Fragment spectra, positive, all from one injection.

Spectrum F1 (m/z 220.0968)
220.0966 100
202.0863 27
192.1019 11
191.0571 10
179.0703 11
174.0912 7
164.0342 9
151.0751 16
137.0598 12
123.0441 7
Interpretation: Ion formula C12H14NO3+; adduct and structure open. RT 2.5 min.
Assigned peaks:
  220.0966 C12H14NO3+ precursor
  202.0863 C12H12NO2+ (loss of H2O)
  192.1019 C11H14NO2+ (loss of CO)
  191.0571 C10H9NO3+•
  179.0703 C10H11O3+ (loss of C2H3N)
  174.0912 C11H12NO+ (loss of CH2O2)
  164.0342 C8H6NO3+ (loss of C4H8)
  151.0751 C9H11O2+ (loss of C3H3NO)
  137.0598 C8H9O2+ (loss of C4H5NO)
  123.0441 C7H7O2+ (loss of C5H7NO)

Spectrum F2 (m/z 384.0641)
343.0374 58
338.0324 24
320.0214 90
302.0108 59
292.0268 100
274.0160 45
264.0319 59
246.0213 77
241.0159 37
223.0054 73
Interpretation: Unknown. RT 2.3 min.

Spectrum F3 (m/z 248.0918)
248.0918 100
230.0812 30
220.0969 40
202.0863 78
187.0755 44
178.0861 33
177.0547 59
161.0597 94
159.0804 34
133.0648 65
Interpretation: Ion formula C13H14NO4+; adduct and structure open. RT 2.2 min.
Assigned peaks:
  248.0918 C13H14NO4+ precursor
  230.0812 C13H12NO3+ (loss of H2O)
  220.0969 C12H14NO3+ (loss of CO)
  202.0863 C12H12NO2+ (loss of CH2O2)
  187.0755 C12H11O2+ (loss of CH3NO2)
  178.0861 C10H12NO2+ (loss of C3H2O2)
  177.0547 C10H9O3+ (loss of C3H5NO)
  161.0597 C10H9O2+ (loss of C3H5NO2)
  159.0804 C11H11O+ (loss of C2H3NO3)
  133.0648 C9H9O+

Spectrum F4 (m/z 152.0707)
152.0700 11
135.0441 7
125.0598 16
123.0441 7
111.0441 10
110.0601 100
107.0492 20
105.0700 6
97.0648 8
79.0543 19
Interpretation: Ion formula C8H10NO2+; adduct and structure open. RT 2.3 min.
Assigned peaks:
  152.0700 C8H10NO2+ precursor
  135.0441 C8H7O2+ (loss of NH3)
  125.0598 C7H9O2+ (loss of HCN)
  123.0441 C7H7O2+ (loss of CH3N)
  111.0441 C6H7O2+ (loss of C2H3N)
  110.0601 C6H8NO+ (loss of C2H2O)
  107.0492 C7H7O+ (loss of CH3NO)
  97.0648 C6H9O+ (loss of C2HNO)
  79.0543 C6H7+ (loss of C2H3NO2)

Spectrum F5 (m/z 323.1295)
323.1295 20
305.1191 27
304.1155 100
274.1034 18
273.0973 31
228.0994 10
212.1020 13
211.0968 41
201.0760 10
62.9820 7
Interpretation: No annotation. RT 2.2 min.

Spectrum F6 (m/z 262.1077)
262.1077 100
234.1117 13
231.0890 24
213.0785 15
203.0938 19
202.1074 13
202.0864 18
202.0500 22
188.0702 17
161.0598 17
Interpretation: Level 4: C14H16NO4+. RT 2.3 min.
Assigned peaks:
  262.1077 C14H16NO4+ precursor
  234.1117 C13H16NO3+ (loss of CO)
  231.0890 C13H13NO3+•
  213.0785 C13H11NO2+•
  203.0938 C12H13NO2+•
  202.0864 C12H12NO2+ (loss of C2H4O2)
  202.0500 C11H8NO3+ (loss of C3H8O)
  188.0702 C11H10NO2+ (loss of C3H6O2)
  161.0598 C10H9O2+

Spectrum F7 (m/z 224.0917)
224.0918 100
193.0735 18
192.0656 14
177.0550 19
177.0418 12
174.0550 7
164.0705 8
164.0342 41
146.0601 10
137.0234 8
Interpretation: Ion formula C11H14NO4+; adduct and structure open. RT 2.3 min.
Assigned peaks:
  224.0918 C11H14NO4+ precursor
  193.0735 C10H11NO3+•
  192.0656 C10H10NO3+ (loss of CH4O)
  177.0550 C10H9O3+ (loss of CH5NO)
  177.0418 C9H7NO3+•
  174.0550 C10H8NO2+ (loss of CH6O2)
  164.0705 C9H10NO2+ (loss of C2H4O2)
  164.0342 C8H6NO3+ (loss of C3H8O)
  146.0601 C9H8NO+ (loss of C2H6O3)
  137.0234 C7H5O3+ (loss of C4H9NO)

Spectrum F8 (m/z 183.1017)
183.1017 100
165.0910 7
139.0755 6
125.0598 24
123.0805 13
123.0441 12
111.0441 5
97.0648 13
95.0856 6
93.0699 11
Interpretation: Ion formula C10H15O3+; adduct and structure open. RT 2.6 min.
Assigned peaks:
  183.1017 C10H15O3+ precursor
  165.0910 C10H13O2+ (loss of H2O)
  139.0755 C8H11O2+ (loss of C2H4O)
  125.0598 C7H9O2+ (loss of C3H6O)
  123.0805 C8H11O+ (loss of C2H4O2)
  123.0441 C7H7O2+ (loss of C3H8O)
  111.0441 C6H7O2+ (loss of C4H8O)
  97.0648 C6H9O+ (loss of C4H6O2)
  95.0856 C7H11+ (loss of C3H4O3)
  93.0699 C7H9+ (loss of C3H6O3)

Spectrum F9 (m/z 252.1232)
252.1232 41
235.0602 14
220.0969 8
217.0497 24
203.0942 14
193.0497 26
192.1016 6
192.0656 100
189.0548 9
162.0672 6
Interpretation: Ion formula C13H18NO4+; adduct and structure open. RT 2.3 min.
Assigned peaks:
  252.1232 C13H18NO4+ precursor
  220.0969 C12H14NO3+ (loss of CH4O)
  203.0942 C12H13NO2+•
  193.0497 C10H9O4+ (loss of C3H9N)
  192.1016 C11H14NO2+ (loss of C2H4O2)
  192.0656 C10H10NO3+ (loss of C3H8O)
  189.0548 C11H9O3+ (loss of C2H9NO)

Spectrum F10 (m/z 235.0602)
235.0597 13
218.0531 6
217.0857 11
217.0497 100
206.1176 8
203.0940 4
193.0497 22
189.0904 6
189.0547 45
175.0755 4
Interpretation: C12H11O5+; most likely C12H10O5 as [M+H]+. No structure assigned. RT 2.4 min.
Structure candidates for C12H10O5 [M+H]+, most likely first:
  Cc1cc(=O)c2c(CC(=O)O)cc(O)cc2o1, p=0.12
  Anhydrobrazilic Acid, COc1ccc2c(=O)c(CC(=O)O)coc2c1, p=0.08
  6-acetyl-5,7-dihydroxy-2-methylchromen-4-one, CC(=O)c1c(O)cc2oc(C)cc(=O)c2c1O, p=0.04
  not listed, p=0.76
Assigned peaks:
  235.0597 C12H11O5+ precursor
  217.0497 C12H9O4+ (loss of H2O)
  193.0497 C10H9O4+ (loss of C2H2O)
  189.0547 C11H9O3+ (loss of CH2O2)

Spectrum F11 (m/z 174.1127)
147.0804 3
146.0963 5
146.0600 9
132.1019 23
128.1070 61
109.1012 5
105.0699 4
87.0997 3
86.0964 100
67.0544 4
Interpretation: Neutral formula C8H15NO3 ([M+H]+); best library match N-acetyl-l-leucine, SMILES CC(=O)NC(CC(C)C)C(=O)O. Alternative with the same formula: N-Acetyl-D-allo-isoleucine (CCC(C)C(NC(C)=O)C(=O)O). RT 2.3 min.
Assigned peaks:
  132.1019 C6H14NO2+ (loss of C2H2O)
  128.1070 C7H14NO+ (loss of CH2O2)
  86.0964 C5H12N+ (loss of C3H4O3)

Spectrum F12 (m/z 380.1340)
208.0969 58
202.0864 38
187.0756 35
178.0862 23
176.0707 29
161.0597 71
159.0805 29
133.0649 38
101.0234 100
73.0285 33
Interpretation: Ion formula C18H22NO8+; adduct and structure open. RT 2.5 min.
Assigned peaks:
  208.0969 C11H14NO3+
  202.0864 C12H12NO2+
  187.0756 C12H11O2+
  178.0862 C10H12NO2+
  176.0707 C10H10NO2+
  161.0597 C10H9O2+
  159.0805 C11H11O+
  133.0649 C9H9O+
  101.0234 C4H5O3+
  73.0285 C3H5O2+

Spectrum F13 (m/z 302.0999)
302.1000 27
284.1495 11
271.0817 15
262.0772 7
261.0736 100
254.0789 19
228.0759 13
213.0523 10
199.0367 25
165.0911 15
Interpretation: C14H17NNaO5+; most likely C14H17NO5 as [M+Na]+. No structure assigned. RT 2.5 min.
Structure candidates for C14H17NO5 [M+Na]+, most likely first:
  C=C1C(O)C2(C(=O)N1OC)C(=CCC)C=CC(=O)C2O, p=0.24
  CCC=C1C=CC(=O)C(O)C12C(=O)N(OC)C1(C)OC21, p=0.08
  C=C1C2OC3(O)CC4OC3C2(C(=O)N1OC)C4C=CC, p=0.03
  not listed, p=0.65
Assigned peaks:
  302.1000 C14H17NNaO5+ precursor
  271.0817 C13H14NNaO4+•
  261.0736 C12H14NaO5+ (loss of C2H3N)
  254.0789 C13H13NNaO3+ (loss of CH4O2)
  228.0759 C12H13NaO3+•
  213.0523 C11H10NaO3+ (loss of C3H7NO2)
  199.0367 C10H8NaO3+
  165.0911 C10H13O2+

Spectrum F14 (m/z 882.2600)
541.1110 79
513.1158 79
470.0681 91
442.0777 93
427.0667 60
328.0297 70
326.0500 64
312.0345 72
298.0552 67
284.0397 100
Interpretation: Unassigned. RT 2.3 min.

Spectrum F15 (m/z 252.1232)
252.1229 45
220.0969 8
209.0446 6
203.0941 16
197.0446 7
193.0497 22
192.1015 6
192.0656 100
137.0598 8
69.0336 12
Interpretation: Ion formula C13H18NO4+; adduct and structure open. RT 2.5 min.
Assigned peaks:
  252.1229 C13H18NO4+ precursor
  220.0969 C12H14NO3+ (loss of CH4O)
  203.0941 C12H13NO2+•
  193.0497 C10H9O4+ (loss of C3H9N)
  192.1015 C11H14NO2+ (loss of C2H4O2)
  192.0656 C10H10NO3+ (loss of C3H8O)
  137.0598 C8H9O2+
  69.0336 C4H5O+

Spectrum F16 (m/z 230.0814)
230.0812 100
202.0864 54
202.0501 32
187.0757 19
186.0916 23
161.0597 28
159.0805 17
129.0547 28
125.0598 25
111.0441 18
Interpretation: Ion formula C13H12NO3+; adduct and structure open. Possibly formed in the source. RT 2.3 min.
Assigned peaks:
  230.0812 C13H12NO3+ precursor
  202.0864 C12H12NO2+ (loss of CO)
  202.0501 C11H8NO3+ (loss of C2H4)
  187.0757 C12H11O2+ (loss of HNCO)
  186.0916 C12H12NO+ (loss of CO2)
  161.0597 C10H9O2+ (loss of C3H3NO)
  159.0805 C11H11O+ (loss of C2HNO2)
  125.0598 C7H9O2+
  111.0441 C6H7O2+

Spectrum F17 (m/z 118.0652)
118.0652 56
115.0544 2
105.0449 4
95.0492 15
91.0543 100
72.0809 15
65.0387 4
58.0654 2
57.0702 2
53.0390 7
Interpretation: Ion formula C8H8N+; adduct and structure open. RT 2.4 min.
Assigned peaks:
  118.0652 C8H8N+ precursor
  91.0543 C7H7+ (loss of HCN)
  53.0390 C4H5+ (loss of C4H3N)

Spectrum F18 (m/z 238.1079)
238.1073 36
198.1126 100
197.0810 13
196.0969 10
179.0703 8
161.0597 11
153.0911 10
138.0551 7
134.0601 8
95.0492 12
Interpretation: Ion formula C12H16NO4+; adduct and structure open. RT 2.2 min.
Assigned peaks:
  238.1073 C12H16NO4+ precursor
  197.0810 C10H13O4+ (loss of C2H3N)
  196.0969 C10H14NO3+ (loss of C2H2O)
  179.0703 C10H11O3+ (loss of C2H5NO)
  161.0597 C10H9O2+ (loss of C2H7NO2)
  153.0911 C9H13O2+ (loss of C3H3NO2)
  138.0551 C7H8NO2+
  134.0601 C8H8NO+
  95.0492 C6H7O+

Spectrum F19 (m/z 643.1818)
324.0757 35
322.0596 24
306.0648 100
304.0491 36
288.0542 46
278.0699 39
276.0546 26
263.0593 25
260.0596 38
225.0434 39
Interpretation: Unassigned. RT 2.3 min.

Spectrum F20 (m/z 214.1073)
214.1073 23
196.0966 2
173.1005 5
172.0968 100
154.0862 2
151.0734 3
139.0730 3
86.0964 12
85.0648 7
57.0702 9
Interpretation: Ion formula C10H16NO4+; adduct and structure open. RT 2.3 min.
Assigned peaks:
  214.1073 C10H16NO4+ precursor
  172.0968 C8H14NO3+ (loss of C2H2O)
  86.0964 C5H12N+
  85.0648 C5H9O+
  57.0702 C4H9+

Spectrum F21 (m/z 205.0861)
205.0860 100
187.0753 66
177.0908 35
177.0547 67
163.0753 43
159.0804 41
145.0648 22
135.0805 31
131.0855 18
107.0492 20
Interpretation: Ion formula C12H13O3+; adduct and structure open. RT 2.4 min.
Assigned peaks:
  205.0860 C12H13O3+ precursor
  187.0753 C12H11O2+ (loss of H2O)
  177.0908 C11H13O2+ (loss of CO)
  177.0547 C10H9O3+ (loss of C2H4)
  163.0753 C10H11O2+ (loss of C2H2O)
  159.0804 C11H11O+ (loss of CH2O2)
  145.0648 C10H9O+ (loss of C2H4O2)
  135.0805 C9H11O+ (loss of C3H2O2)
  131.0855 C10H11+ (loss of C2H2O3)
  107.0492 C7H7O+ (loss of C5H6O2)

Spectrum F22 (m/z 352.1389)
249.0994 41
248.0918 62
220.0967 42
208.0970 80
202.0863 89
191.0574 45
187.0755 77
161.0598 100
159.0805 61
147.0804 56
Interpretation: Ion formula C17H22NO7+; adduct and structure open. RT 2.4 min.
Assigned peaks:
  249.0994 C13H15NO4+•
  248.0918 C13H14NO4+
  220.0967 C12H14NO3+
  208.0970 C11H14NO3+
  202.0863 C12H12NO2+
  191.0574 C10H9NO3+•
  187.0755 C12H11O2+
  161.0598 C10H9O2+
  159.0805 C11H11O+
  147.0804 C10H11O+

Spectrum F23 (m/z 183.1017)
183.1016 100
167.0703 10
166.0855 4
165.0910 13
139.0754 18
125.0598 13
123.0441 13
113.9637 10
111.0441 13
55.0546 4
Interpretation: Ion formula C10H15O3+; adduct and structure open. RT 2.2 min.
Assigned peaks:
  183.1016 C10H15O3+ precursor
  167.0703 C9H11O3+ (loss of CH4)
  165.0910 C10H13O2+ (loss of H2O)
  139.0754 C8H11O2+ (loss of C2H4O)
  125.0598 C7H9O2+ (loss of C3H6O)
  123.0441 C7H7O2+ (loss of C3H8O)
  111.0441 C6H7O2+ (loss of C4H8O)
  55.0546 C4H7+

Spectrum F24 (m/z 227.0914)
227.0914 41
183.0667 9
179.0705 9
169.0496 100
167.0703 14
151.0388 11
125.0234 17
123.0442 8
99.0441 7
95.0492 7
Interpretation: C11H15O5+; most likely C11H14O5 as [M+H]+. No structure assigned. RT 2.2 min.
Assigned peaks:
  227.0914 C11H15O5+ precursor
  179.0705 C10H11O3+ (loss of CH4O2)
  169.0496 C8H9O4+ (loss of C3H6O)
  167.0703 C9H11O3+ (loss of C2H4O2)
  151.0388 C8H7O3+ (loss of C3H8O2)
  125.0234 C6H5O3+
  123.0442 C7H7O2+
  99.0441 C5H7O2+
  95.0492 C6H7O+

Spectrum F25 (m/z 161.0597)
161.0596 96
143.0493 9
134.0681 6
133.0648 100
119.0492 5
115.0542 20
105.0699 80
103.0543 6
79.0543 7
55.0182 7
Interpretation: Ion formula C10H9O2+; adduct and structure open. RT 2.2 min.
Assigned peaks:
  161.0596 C10H9O2+ precursor
  143.0493 C10H7O+ (loss of H2O)
  133.0648 C9H9O+ (loss of CO)
  119.0492 C8H7O+ (loss of C2H2O)
  115.0542 C9H7+ (loss of CH2O2)
  105.0699 C8H9+ (loss of C2O2)
  103.0543 C8H7+ (loss of C2H2O2)
  79.0543 C6H7+ (loss of C4H2O2)
  55.0182 C3H3O+

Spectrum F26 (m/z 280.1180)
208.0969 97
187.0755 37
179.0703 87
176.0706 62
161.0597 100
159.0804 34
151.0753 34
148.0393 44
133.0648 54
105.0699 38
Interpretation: Ion formula C14H18NO5+; adduct and structure open. RT 2.6 min.
Structure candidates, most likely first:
  C=C1C(O)C2(C(=O)N1OC)C(=CCC)C=CC(=O)C2O as [M+H]+, p=0.32
  CCC=C1C=CC(=O)C(O)C12C(=O)N(OC)C1(C)OC21 as [M+H]+, p=0.08
  CC=CC1C=CC(=O)C(O)C12C(=O)N(OC)C(C)(O)C2O as [M+H-H2O]+, p=0.04
  not listed, p=0.56
Assigned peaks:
  208.0969 C11H14NO3+ (loss of C3H4O2)
  187.0755 C12H11O2+ (loss of C2H7NO3)
  179.0703 C10H11O3+
  176.0706 C10H10NO2+
  161.0597 C10H9O2+
  159.0804 C11H11O+
  151.0753 C9H11O2+
  148.0393 C8H6NO2+
  133.0648 C9H9O+
  105.0699 C8H9+

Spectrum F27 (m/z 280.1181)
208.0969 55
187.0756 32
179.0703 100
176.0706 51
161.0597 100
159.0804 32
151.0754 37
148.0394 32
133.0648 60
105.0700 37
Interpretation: Ion formula C14H18NO5+; adduct and structure open. RT 2.4 min.
Structure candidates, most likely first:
  C=C1C(O)C2(C(=O)N1OC)C(=CCC)C=CC(=O)C2O as [M+H]+, p=0.32
  CCC=C1C=CC(=O)C(O)C12C(=O)N(OC)C1(C)OC21 as [M+H]+, p=0.08
  CC=CC1C=CC(=O)C(O)C12C(=O)N(OC)C(C)(O)C2O as [M+H-H2O]+, p=0.04
  not listed, p=0.56
Assigned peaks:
  208.0969 C11H14NO3+ (loss of C3H4O2)
  187.0756 C12H11O2+ (loss of C2H7NO3)
  179.0703 C10H11O3+
  176.0706 C10H10NO2+
  161.0597 C10H9O2+
  159.0804 C11H11O+
  151.0754 C9H11O2+
  148.0394 C8H6NO2+
  133.0648 C9H9O+
  105.0700 C8H9+

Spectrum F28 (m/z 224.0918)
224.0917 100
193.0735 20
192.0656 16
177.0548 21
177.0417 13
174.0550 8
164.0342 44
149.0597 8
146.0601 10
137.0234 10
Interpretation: Ion formula C11H14NO4+; adduct and structure open. RT 2.5 min.
Assigned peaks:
  224.0917 C11H14NO4+ precursor
  193.0735 C10H11NO3+•
  192.0656 C10H10NO3+ (loss of CH4O)
  177.0548 C10H9O3+ (loss of CH5NO)
  177.0417 C9H7NO3+•
  174.0550 C10H8NO2+ (loss of CH6O2)
  164.0342 C8H6NO3+ (loss of C3H8O)
  149.0597 C9H9O2+ (loss of C2H5NO2)
  146.0601 C9H8NO+ (loss of C2H6O3)
  137.0234 C7H5O3+ (loss of C4H9NO)

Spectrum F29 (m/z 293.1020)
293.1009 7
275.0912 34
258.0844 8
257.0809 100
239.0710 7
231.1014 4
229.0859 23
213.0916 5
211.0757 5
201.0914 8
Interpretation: [M+H]+ of C15H16O6. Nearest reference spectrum Altenuene, COc1cc(O)c2c(c1)C1=CC(O)C(O)CC1(C)OC2=O; the fit is partial, so an isomer is as likely. Belongs to Benzopyrans. RT 2.3 min.
Assigned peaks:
  293.1009 C15H17O6+ precursor
  275.0912 C15H15O5+ (loss of H2O)
  257.0809 C15H13O4+ (loss of 2 H2O)
  239.0710 C15H11O3+ (loss of 3 H2O)
  231.1014 C14H15O3+ (loss of CH2O3)
  229.0859 C14H13O3+ (loss of CH2O2 + H2O)
  213.0916 C14H13O2+ (loss of CH4O4)
  211.0757 C14H11O2+ (loss of CH6O4)
  201.0914 C13H13O2+ (loss of C2H4O4)

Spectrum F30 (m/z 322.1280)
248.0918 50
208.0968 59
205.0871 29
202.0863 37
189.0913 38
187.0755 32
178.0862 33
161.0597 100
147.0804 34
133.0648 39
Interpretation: Ion formula C16H20NO6+; adduct and structure open. RT 2.6 min.
Assigned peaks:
  248.0918 C13H14NO4+ (loss of C3H6O2)
  208.0968 C11H14NO3+
  202.0863 C12H12NO2+
  189.0913 C12H13O2+
  187.0755 C12H11O2+
  178.0862 C10H12NO2+
  161.0597 C10H9O2+
  147.0804 C10H11O+
  133.0648 C9H9O+

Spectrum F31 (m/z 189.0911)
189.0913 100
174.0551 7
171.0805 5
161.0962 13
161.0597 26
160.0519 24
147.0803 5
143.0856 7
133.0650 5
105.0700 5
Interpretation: The ion is best explained as C12H13O2+. RT 2.2 min.
Assigned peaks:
  189.0913 C12H13O2+ precursor
  171.0805 C12H11O+ (loss of H2O)
  161.0962 C11H13O+ (loss of CO)
  161.0597 C10H9O2+ (loss of C2H4)
  160.0519 C10H8O2+•
  147.0803 C10H11O+ (loss of C2H2O)
  143.0856 C11H11+ (loss of CH2O2)
  133.0650 C9H9O+ (loss of C3H4O)
  105.0700 C8H9+ (loss of C4H4O2)

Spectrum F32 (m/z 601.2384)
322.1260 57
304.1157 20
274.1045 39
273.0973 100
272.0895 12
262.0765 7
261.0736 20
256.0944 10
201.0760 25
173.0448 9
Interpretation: Unknown. RT 2.5 min.

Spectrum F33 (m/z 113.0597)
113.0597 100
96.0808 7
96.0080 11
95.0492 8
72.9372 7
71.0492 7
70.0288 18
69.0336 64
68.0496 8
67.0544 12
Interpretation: Ion formula C6H9O2+; adduct and structure open. RT 2.3 min.
Structure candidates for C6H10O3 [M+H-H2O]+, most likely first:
  (Hydroxyethyl)methacrylate, C=C(C)C(=O)OCCO, p=0.14
  not listed, p=0.86
Assigned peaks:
  113.0597 C6H9O2+ precursor
  95.0492 C6H7O+ (loss of H2O)
  71.0492 C4H7O+ (loss of C2H2O)
  69.0336 C4H5O+ (loss of C2H4O)
  67.0544 C5H7+ (loss of CH2O2)

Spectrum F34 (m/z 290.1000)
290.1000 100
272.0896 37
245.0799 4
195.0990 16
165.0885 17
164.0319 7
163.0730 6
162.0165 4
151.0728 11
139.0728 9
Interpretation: C13H17NNaO5+; most likely C13H17NO5 as [M+Na]+. No structure assigned. RT 2.4 min.
Assigned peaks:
  290.1000 C13H17NNaO5+ precursor
  272.0896 C13H15NNaO4+ (loss of H2O)
  165.0885 C8H14NaO2+
  164.0319 C6H7NNaO3+
  163.0730 C8H12NaO2+
  162.0165 C6H5NNaO3+
  151.0728 C7H12NaO2+
  139.0728 C6H12NaO2+

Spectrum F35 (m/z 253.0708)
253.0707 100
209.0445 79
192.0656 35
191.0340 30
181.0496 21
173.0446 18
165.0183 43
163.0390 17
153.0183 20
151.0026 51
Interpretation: Ion formula C12H13O6+; adduct and structure open. RT 2.6 min.
Assigned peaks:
  253.0707 C12H13O6+ precursor
  209.0445 C10H9O5+ (loss of C2H4O)
  191.0340 C10H7O4+ (loss of C2H6O2)
  181.0496 C9H9O4+ (loss of C3H4O2)
  173.0446 C7H9O5+ (loss of C5H4O)
  165.0183 C8H5O4+ (loss of C4H8O2)
  163.0390 C9H7O3+ (loss of C3H6O3)
  153.0183 C7H5O4+

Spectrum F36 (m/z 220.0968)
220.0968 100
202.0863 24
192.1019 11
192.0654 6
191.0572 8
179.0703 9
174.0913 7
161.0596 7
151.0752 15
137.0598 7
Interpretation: Ion formula C12H14NO3+; adduct and structure open. RT 2.3 min.
Assigned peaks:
  220.0968 C12H14NO3+ precursor
  202.0863 C12H12NO2+ (loss of H2O)
  192.1019 C11H14NO2+ (loss of CO)
  192.0654 C10H10NO3+ (loss of C2H4)
  191.0572 C10H9NO3+•
  179.0703 C10H11O3+ (loss of C2H3N)
  174.0913 C11H12NO+ (loss of CH2O2)
  161.0596 C10H9O2+ (loss of C2H5NO)
  151.0752 C9H11O2+ (loss of C3H3NO)
  137.0598 C8H9O2+ (loss of C4H5NO)

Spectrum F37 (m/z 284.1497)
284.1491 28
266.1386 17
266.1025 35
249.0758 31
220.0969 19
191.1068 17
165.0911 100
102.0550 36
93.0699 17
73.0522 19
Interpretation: Ion formula C14H22NO5+; adduct and structure open. RT 2.4 min.
Assigned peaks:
  284.1491 C14H22NO5+ precursor
  266.1386 C14H20NO4+ (loss of H2O)
  220.0969 C12H14NO3+ (loss of C2H8O2)
  191.1068 C12H15O2+ (loss of C2H7NO3)
  165.0911 C10H13O2+
  102.0550 C4H8NO2+
  93.0699 C7H9+

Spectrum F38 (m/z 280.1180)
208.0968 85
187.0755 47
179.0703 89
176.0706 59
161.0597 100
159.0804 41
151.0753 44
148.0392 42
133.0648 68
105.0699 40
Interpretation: Ion formula C14H18NO5+; adduct and structure open. RT 2.2 min.
Structure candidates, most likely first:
  C=C1C(O)C2(C(=O)N1OC)C(=CCC)C=CC(=O)C2O as [M+H]+, p=0.32
  CCC=C1C=CC(=O)C(O)C12C(=O)N(OC)C1(C)OC21 as [M+H]+, p=0.08
  CC=CC1C=CC(=O)C(O)C12C(=O)N(OC)C(C)(O)C2O as [M+H-H2O]+, p=0.04
  not listed, p=0.56
Assigned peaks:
  208.0968 C11H14NO3+ (loss of C3H4O2)
  187.0755 C12H11O2+ (loss of C2H7NO3)
  179.0703 C10H11O3+
  176.0706 C10H10NO2+
  161.0597 C10H9O2+
  159.0804 C11H11O+
  151.0753 C9H11O2+
  148.0392 C8H6NO2+
  133.0648 C9H9O+
  105.0699 C8H9+

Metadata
Organism: Alternaria
Instrument: Q Exactive
Sample: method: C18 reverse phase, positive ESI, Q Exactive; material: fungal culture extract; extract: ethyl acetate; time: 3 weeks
Project: Chemical and Genetic Fungal Diversity
